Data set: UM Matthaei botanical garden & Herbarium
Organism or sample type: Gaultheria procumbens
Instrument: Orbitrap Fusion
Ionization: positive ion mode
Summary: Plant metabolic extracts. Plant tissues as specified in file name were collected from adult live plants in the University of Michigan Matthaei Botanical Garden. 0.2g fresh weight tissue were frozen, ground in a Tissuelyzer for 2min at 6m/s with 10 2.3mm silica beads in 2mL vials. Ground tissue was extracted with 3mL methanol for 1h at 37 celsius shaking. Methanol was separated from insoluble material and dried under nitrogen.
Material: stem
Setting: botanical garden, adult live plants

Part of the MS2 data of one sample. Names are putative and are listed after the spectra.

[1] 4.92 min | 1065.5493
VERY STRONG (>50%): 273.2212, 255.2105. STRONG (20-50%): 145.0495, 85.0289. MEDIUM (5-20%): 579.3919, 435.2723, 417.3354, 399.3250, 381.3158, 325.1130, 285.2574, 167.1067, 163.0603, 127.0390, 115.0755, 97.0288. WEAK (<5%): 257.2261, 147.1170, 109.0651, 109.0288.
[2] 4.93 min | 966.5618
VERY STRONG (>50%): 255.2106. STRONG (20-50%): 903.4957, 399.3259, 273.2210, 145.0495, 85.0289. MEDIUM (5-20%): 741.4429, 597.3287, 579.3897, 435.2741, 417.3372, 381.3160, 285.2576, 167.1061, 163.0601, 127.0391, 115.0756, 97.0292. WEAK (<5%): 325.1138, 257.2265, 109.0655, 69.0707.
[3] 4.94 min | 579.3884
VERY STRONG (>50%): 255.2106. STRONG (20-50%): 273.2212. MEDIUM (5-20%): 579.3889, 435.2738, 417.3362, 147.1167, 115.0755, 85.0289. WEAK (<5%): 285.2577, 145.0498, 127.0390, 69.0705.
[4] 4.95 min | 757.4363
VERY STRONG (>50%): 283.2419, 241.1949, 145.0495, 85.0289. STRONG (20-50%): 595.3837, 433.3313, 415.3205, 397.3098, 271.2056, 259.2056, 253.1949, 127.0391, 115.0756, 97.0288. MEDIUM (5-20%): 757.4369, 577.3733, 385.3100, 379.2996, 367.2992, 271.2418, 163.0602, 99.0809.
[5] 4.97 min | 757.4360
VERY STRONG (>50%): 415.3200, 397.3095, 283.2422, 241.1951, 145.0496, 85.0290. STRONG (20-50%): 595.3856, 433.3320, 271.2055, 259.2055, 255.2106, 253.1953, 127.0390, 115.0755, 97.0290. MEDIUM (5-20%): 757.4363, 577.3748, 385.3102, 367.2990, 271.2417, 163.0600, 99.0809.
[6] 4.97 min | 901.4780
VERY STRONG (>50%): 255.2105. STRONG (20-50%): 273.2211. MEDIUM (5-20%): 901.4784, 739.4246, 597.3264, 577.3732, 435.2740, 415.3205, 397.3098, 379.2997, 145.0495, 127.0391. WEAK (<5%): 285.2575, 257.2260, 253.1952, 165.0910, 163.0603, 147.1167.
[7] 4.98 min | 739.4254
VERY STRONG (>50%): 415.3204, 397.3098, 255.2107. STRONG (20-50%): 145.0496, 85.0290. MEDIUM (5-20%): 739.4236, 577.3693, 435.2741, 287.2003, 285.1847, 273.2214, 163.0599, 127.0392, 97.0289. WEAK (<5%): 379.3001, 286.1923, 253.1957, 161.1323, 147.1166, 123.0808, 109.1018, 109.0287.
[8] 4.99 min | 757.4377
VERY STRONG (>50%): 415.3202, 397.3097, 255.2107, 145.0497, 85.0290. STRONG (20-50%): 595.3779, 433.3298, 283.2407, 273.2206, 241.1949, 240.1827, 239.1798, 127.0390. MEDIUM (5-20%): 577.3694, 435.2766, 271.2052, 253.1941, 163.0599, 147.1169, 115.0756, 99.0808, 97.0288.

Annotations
1 (1065.5493): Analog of Shatavarin I (CC(CCC1(O)OC2CC3C4CCC5CC(OC6OC(CO)C(OC7OC(C)C(O)C(O)C7O)C(O)C6OC6OC(CO)C(O)C(O)C6O)CCC5(C)C4CCC3(C)C2C1C)COC1OC(CO)C(O)C(O)C1O); mass difference -2.0157, -H2. Likely C51H84O23, observed as [M+H]+. Treat the relationship as a lead only.
Annotated peaks: 85.0289 = C4H5O2+ | 97.0288 = C5H5O2+ | 109.0288 = C6H5O2+ | 109.0651 = C7H9O+ | 115.0755 = C6H11O2+ | 127.0390 = C6H7O3+ | 145.0495 = C6H9O4+ | 147.1170 = C11H15+ | 163.0603 = C6H11O5+ | 167.1067 = C10H15O2+ | 255.2105 = C19H27+ | 273.2212 = C19H29O+ | 285.2574 = C21H33+ | 399.3250 = C27H43O2+ | 417.3354 = C27H45O3+
2 (966.5618): C47H84NO19+; most likely C47H80O19 as [M+NH4]+. No structure assigned. Class: Steroids and steroid derivatives.
Annotated peaks: 85.0289 = C4H5O2+ | 97.0292 = C5H5O2+ | 109.0655 = C7H9O+ | 115.0756 = C6H11O2+ | 127.0391 = C6H7O3+ | 145.0495 = C6H9O4+ | 163.0601 = C6H11O5+ | 167.1061 = C10H15O2+ | 255.2106 = C19H27+ | 273.2210 = C19H29O+ | 285.2576 = C21H33+ | 381.3160 = C27H41O+ | 399.3259 = C27H43O2+ | 417.3372 = C27H45O3+ | 435.2741 = C25H39O6+ | 579.3897 = C33H55O8+ | 597.3287 = C31H49O11+ | 741.4429 = C39H65O13+ | 903.4957 = C45H75O18+
3 (579.3884): [M+H]+, C33H54O8, CC1CCC2(OC1)OC1CC3C4CCC5CC(OC6OC(CO)C(O)C(O)C6O)CCC5(C)C4CCC3(C)C1C2C, Timosaponin a1 [level 2] Regioisomers cannot be ruled out by MS2. (Lipids and lipid-like molecules / Steroids and steroid derivatives).
Annotated peaks: 69.0705 = C5H9+ | 85.0289 = C4H5O2+ | 115.0755 = C6H11O2+ | 127.0390 = C6H7O3+ | 145.0498 = C6H9O4+ | 147.1167 = C11H15+ | 255.2106 = C19H27+ | 273.2212 = C19H29O+ | 285.2577 = C21H33+ | 435.2738 = C25H39O6+ | 579.3889 = C33H55O8+ (precursor)
4 (757.4363): C39H65O14+; most likely C39H64O14 as [M+H]+. No structure assigned. Class: Steroids and steroid derivatives.
Annotated peaks: 85.0289 = C4H5O2+ | 97.0288 = C5H5O2+ | 99.0809 = C6H11O+ | 115.0756 = C6H11O2+ | 127.0391 = C6H7O3+ | 145.0495 = C6H9O4+ | 163.0602 = C6H11O5+ | 241.1949 = C18H25+ | 253.1949 = C19H25+ | 259.2056 = C18H27O+ | 271.2056 = C19H27O+ | 271.2418 = C20H31+ | 283.2419 = C21H31+ | 367.2992 = C26H39O+ | 379.2996 = C27H39O+ | 385.3100 = C26H41O2+ | 397.3098 = C27H41O2+ | 415.3205 = C27H43O3+ | 433.3313 = C27H45O4+ | 577.3733 = C33H53O8+ | 595.3837 = C33H55O9+ | 757.4369 = C39H65O14+ (precursor)
5 (757.4360): C39H65O14+; most likely C39H64O14 as [M+H]+. No structure assigned. Class: Steroids and steroid derivatives.
Annotated peaks: 85.0290 = C4H5O2+ | 97.0290 = C5H5O2+ | 99.0809 = C6H11O+ | 115.0755 = C6H11O2+ | 127.0390 = C6H7O3+ | 145.0496 = C6H9O4+ | 163.0600 = C6H11O5+ | 241.1951 = C18H25+ | 253.1953 = C19H25+ | 255.2106 = C19H27+ | 259.2055 = C18H27O+ | 271.2055 = C19H27O+ | 271.2417 = C20H31+ | 283.2422 = C21H31+ | 367.2990 = C26H39O+ | 385.3102 = C26H41O2+ | 397.3095 = C27H41O2+ | 415.3200 = C27H43O3+ | 433.3320 = C27H45O4+ | 577.3748 = C33H53O8+ | 595.3856 = C33H55O9+ | 757.4363 = C39H65O14+ (precursor)
6 (901.4780): Ion formula C45H73O18+; adduct and structure open. Class: Steroids and steroid derivatives.
Annotated peaks: 127.0391 = C6H7O3+ | 145.0495 = C6H9O4+ | 163.0603 = C6H11O5+ | 253.1952 = C19H25+ | 255.2105 = C19H27+ | 273.2211 = C19H29O+ | 285.2575 = C21H33+ | 379.2997 = C27H39O+ | 397.3098 = C27H41O2+ | 415.3205 = C27H43O3+ | 435.2740 = C25H39O6+ | 577.3732 = C33H53O8+ | 597.3264 = C31H49O11+ | 739.4246 = C39H63O13+ | 901.4784 = C45H73O18+ (precursor)
Structure candidates, most likely first: C=C(CCC1=C(C)C2C(CC3C4CCC5CC(OC6OC(CO)C(O)C(O)C6OC6OC(CO)C(O)C(O)C6O)CCC5(C)C4CCC32C)O1)COC1OC(CO)C(O)C(O)C1O as [M+H]+ (0.08) | C=C(CCC1(O)OC2CC3C4CCC5CC(OC6OC(CO)C(OC7OC(CO)C(O)C(O)C7O)C(O)C6O)CCC5(C)C4CCC3(C)C2C1C)COC1OC(CO)C(O)C(O)C1O as [M+H-H2O]+ (0.04) | not listed (0.88)
7 (739.4254): Ion formula C39H63O13+; adduct and structure open. Class: Steroids and steroid derivatives.
Annotated peaks: 85.0290 = C4H5O2+ | 97.0289 = C5H5O2+ | 123.0808 = C8H11O+ | 127.0392 = C6H7O3+ | 145.0496 = C6H9O4+ | 147.1166 = C11H15+ | 161.1323 = C12H17+ | 163.0599 = C6H11O5+ | 255.2107 = C19H27+ | 273.2214 = C19H29O+ | 285.1847 = C19H25O2+ | 287.2003 = C19H27O2+ | 379.3001 = C27H39O+ | 397.3098 = C27H41O2+ | 415.3204 = C27H43O3+ | 435.2741 = C25H39O6+ | 739.4236 = C39H63O13+ (precursor)
8 (757.4377): C39H65O14+; most likely C39H64O14 as [M+H]+. No structure assigned. Class: Steroids and steroid derivatives.
Annotated peaks: 85.0290 = C4H5O2+ | 97.0288 = C5H5O2+ | 99.0808 = C6H11O+ | 115.0756 = C6H11O2+ | 127.0390 = C6H7O3+ | 145.0497 = C6H9O4+ | 147.1169 = C11H15+ | 163.0599 = C6H11O5+ | 239.1798 = C18H23+ | 241.1949 = C18H25+ | 253.1941 = C19H25+ | 255.2107 = C19H27+ | 271.2052 = C19H27O+ | 273.2206 = C19H29O+ | 283.2407 = C21H31+ | 397.3097 = C27H41O2+ | 415.3202 = C27H43O3+ | 433.3298 = C27H45O4+ | 435.2766 = C25H39O6+
